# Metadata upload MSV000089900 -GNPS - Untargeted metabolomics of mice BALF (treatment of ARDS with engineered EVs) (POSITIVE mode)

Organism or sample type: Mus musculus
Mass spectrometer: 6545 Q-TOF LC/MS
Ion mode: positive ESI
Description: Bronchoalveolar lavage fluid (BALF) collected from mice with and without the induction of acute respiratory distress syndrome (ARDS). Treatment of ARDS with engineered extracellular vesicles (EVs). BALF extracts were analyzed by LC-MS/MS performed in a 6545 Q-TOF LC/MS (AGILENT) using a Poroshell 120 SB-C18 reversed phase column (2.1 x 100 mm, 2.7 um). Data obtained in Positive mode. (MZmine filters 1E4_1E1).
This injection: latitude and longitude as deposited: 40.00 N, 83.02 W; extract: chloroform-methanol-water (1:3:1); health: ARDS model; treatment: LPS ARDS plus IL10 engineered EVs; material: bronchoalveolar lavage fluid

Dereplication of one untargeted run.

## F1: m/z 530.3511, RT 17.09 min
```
mz[59.048]=47 C3H7O+
mz[71.049]=59 C4H7O+
mz[81.071]=34
mz[83.086]=108 C6H11+
mz[85.029]=63 C4H5O2+
mz[85.066]=179 C5H9O+
mz[87.079]=54 C5H11O+
mz[91.053]=68
mz[97.101]=45 C7H13+
mz[99.043]=52 C5H7O2+
mz[103.038]=123 C4H7O3+
mz[109.068]=30
mz[111.078]=72
mz[115.038]=34
mz[125.095]=39
mz[127.076]=119 C7H11O2+
mz[129.091]=61 C7H13O2+
mz[133.047]=36
mz[133.102]=999 C10H13+
mz[134.105]=88
mz[145.083]=40
mz[149.095]=141
mz[153.089]=43
mz[169.086]=39
mz[171.104]=428
mz[187.095]=34
mz[189.113]=564 C9H17O4+
mz[190.110]=77 C8H16NO4+
mz[215.107]=34
mz[217.158]=78
mz[226.895]=62
mz[236.150]=24
mz[319.186]=48
mz[333.168]=38
mz[471.345]=44 C30H47O4+ (loss of CHNO2)
mz[485.288]=87 C29H41O6+ (loss of C2H7N)
```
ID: Composition C31H48NO6+; not identified further.

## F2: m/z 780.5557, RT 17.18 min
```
mz[71.085]=17
mz[89.061]=62
mz[95.085]=27
mz[146.982]=358 C2H5NaO4P+
mz[147.825]=12
mz[184.073]=602
mz[198.152]=50
mz[442.236]=11
mz[445.282]=27
mz[478.326]=29 C22H50NNaO6P+
mz[502.330]=15
mz[551.326]=21
mz[565.777]=18
mz[573.484]=8
mz[575.508]=131
mz[575.804]=9
mz[597.488]=394
mz[597.872]=18
mz[598.474]=30
mz[599.504]=13
mz[622.503]=38
mz[645.493]=14
mz[655.953]=8
mz[696.461]=10
mz[697.470]=30
mz[712.150]=13
mz[721.480]=391 C39H71NaO8P+ (loss of C3H9N)
mz[721.893]=11
mz[721.966]=12
mz[722.035]=19
mz[722.385]=14
mz[722.481]=31 C38H70NNaO8P+ (loss of C4H10)
mz[722.524]=10
mz[722.563]=14
mz[765.030]=19
mz[780.553]=999 C42H80NNaO8P+ precursor
```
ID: Composition C42H80NNaO8P+; not identified further. Likely class: Glycerophospholipids.

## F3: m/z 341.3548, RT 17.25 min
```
mz[57.070]=140 C4H9+
mz[74.095]=35
mz[85.101]=18
mz[100.076]=61 C5H10NO+
mz[130.160]=999 C8H20N+
mz[131.161]=11
mz[140.921]=18
mz[156.138]=107 C9H18NO+
mz[295.191]=18
mz[341.355]=296 C21H45N2O+ precursor
```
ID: C21H45N2O+; most likely C21H44N2O as [M+H]+. No structure assigned. Likely class: Organic carbonic acids and derivatives.
Chance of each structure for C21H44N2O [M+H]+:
  1,1-dibutyl-3-dodecylurea, CCCCCCCCCCCCNC(=O)N(CCCC)CCCC 0.48
  something else 0.52

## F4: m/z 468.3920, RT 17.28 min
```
mz[57.070]=117 C4H9+
mz[58.066]=378
mz[87.027]=36
mz[89.060]=999
mz[89.108]=20
mz[91.078]=36
mz[96.080]=10
mz[99.118]=63 C7H15+
mz[101.040]=19
mz[107.070]=11
mz[115.057]=38
mz[132.837]=27
mz[133.087]=442
mz[139.147]=12
mz[177.115]=132
mz[203.102]=11
mz[236.924]=27
mz[281.269]=67
mz[283.177]=429 C12H27O7+
mz[283.311]=12
mz[284.188]=14
mz[299.274]=204
mz[355.346]=32
mz[400.398]=124
mz[400.436]=12
mz[405.117]=12
mz[450.452]=14
```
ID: Composition C24H54NO7+; not identified further. Likely class: Organooxygen compounds.

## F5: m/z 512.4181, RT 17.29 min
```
mz[81.068]=29
mz[83.085]=18
mz[85.100]=43 C6H13+
mz[89.061]=999 C4H9O2+
mz[89.860]=12
mz[95.084]=21
mz[131.074]=66
mz[133.087]=711 C6H13O3+
mz[133.130]=12
mz[135.119]=63 C10H15+
mz[141.086]=21
mz[177.114]=286 C8H17O4+
mz[195.126]=41
mz[203.109]=60 C13H15O2+
mz[239.149]=39
mz[239.244]=17
mz[252.157]=19
mz[269.129]=15
mz[283.181]=51
mz[304.015]=12
mz[306.011]=11
mz[310.196]=15
mz[327.204]=404 C14H31O8+
mz[472.226]=21
mz[480.463]=25
mz[481.773]=12
mz[490.208]=45
mz[494.456]=13
```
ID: C26H58NO8+; most likely C26H54O8 as [M+NH4]+. No structure assigned. Likely class: Organooxygen compounds.
Chance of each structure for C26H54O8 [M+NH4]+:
  Dodecylheptaglycol, CCCCCCCCCCCCOCCOCCOCCOCCOCCOCCOCCO 0.30
  CCCCCCCCCCC(C)OCCOCCOCCOCCOCCOCCOCCO (in silico) 0.05
  something else 0.65

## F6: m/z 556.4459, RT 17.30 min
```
mz[69.071]=50 C5H9+
mz[89.060]=999 C4H9O2+
mz[89.109]=11
mz[131.070]=44 C6H11O3+
mz[133.087]=769 C6H13O3+
mz[133.146]=15
mz[177.115]=322
mz[221.137]=84 C10H21O5+
mz[239.145]=50 C17H19O+
mz[261.159]=80
mz[283.177]=93 C12H27O7+
mz[283.867]=24
mz[299.288]=24
mz[327.201]=85 C14H31O8+
mz[353.219]=11
mz[369.213]=19
mz[371.228]=553 C16H35O9+
mz[372.144]=12
mz[372.182]=13
mz[414.238]=93
mz[425.298]=48
mz[438.739]=21
mz[478.339]=108
mz[478.392]=12
mz[479.328]=13
mz[506.152]=55
mz[556.452]=14
```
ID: Composition C28H62NO9+; not identified further. Likely class: Organooxygen compounds.

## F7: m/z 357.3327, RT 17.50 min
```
mz[57.068]=47
mz[59.989]=27
mz[71.085]=82 C5H11+
mz[92.122]=18
mz[116.053]=114 C5H10NS+
mz[124.056]=10
mz[130.159]=999 C8H20N+
mz[131.145]=19
mz[172.116]=352 C9H18NS+
mz[255.293]=48
mz[272.886]=15
mz[357.333]=172 C21H45N2S+ precursor
```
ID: C21H45N2S+; most likely C21H44N2S as [M+H]+. No structure assigned. Likely class: Thioureas.
Chance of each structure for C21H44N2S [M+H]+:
  CCCCCCCCCCCCNC(=S)N(CCCC)CCCC (in silico) 0.22
  something else 0.78

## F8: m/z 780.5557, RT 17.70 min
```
mz[86.096]=51 C5H12N+
mz[111.120]=55
mz[124.999]=16
mz[137.131]=45
mz[146.982]=409 C2H5NaO4P+
mz[153.128]=27 C10H17O+
mz[184.076]=485 C12H10NO+
mz[186.979]=12
mz[239.241]=38
mz[263.914]=32
mz[269.031]=12
mz[385.279]=36
mz[437.261]=11
mz[441.237]=19
mz[478.329]=56
mz[479.327]=78
mz[524.296]=14
mz[571.468]=28
mz[575.509]=207
mz[597.487]=401
mz[598.028]=11
mz[598.178]=12
mz[598.270]=13
mz[598.917]=15
mz[599.309]=13
mz[624.503]=12
mz[696.402]=46
mz[721.097]=19
mz[721.391]=44
mz[721.482]=440 C39H71NaO8P+ (loss of C3H9N)
mz[722.303]=15
mz[722.480]=97 C38H70NNaO8P+ (loss of C4H10)
mz[722.927]=12
mz[761.890]=12
mz[771.471]=21
mz[780.556]=999 C42H80NNaO8P+ precursor
```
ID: Composition C42H80NNaO8P+; not identified further. Likely class: Glycerophospholipids.

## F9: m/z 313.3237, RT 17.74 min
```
mz[57.071]=212 C4H9+
mz[74.096]=52 C4H12N+
mz[109.099]=11
mz[130.161]=999 C8H20N+
mz[156.139]=123 C9H18NO+
mz[267.164]=160
mz[268.166]=16
mz[313.323]=226 C19H41N2O+ precursor
```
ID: C19H41N2O+; most likely C19H40N2O as [M+H]+. No structure assigned. Likely class: Organic carbonic acids and derivatives.
Chance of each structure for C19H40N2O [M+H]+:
  1,1-dibutyl-3-decylurea, CCCCCCCCCCNC(=O)N(CCCC)CCCC 0.28
  something else 0.72

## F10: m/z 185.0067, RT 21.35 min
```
mz[104.964]=22
mz[111.089]=6
mz[125.058]=35
mz[129.123]=10
mz[134.958]=44
mz[146.981]=8
mz[149.958]=42
mz[149.969]=15
mz[152.918]=25
mz[152.979]=209 C4H2NaO5+ (loss of CH4O)
mz[153.042]=5
mz[157.892]=32
mz[166.939]=89
mz[166.959]=129
mz[166.996]=285 C5H4NaO5+ (loss of H2O)
mz[167.122]=15
mz[182.946]=44
mz[185.007]=999 C5H6NaO6+ precursor
```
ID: Composition C5H6NaO6+; not identified further. Another ion of the same compound would help confirm this.
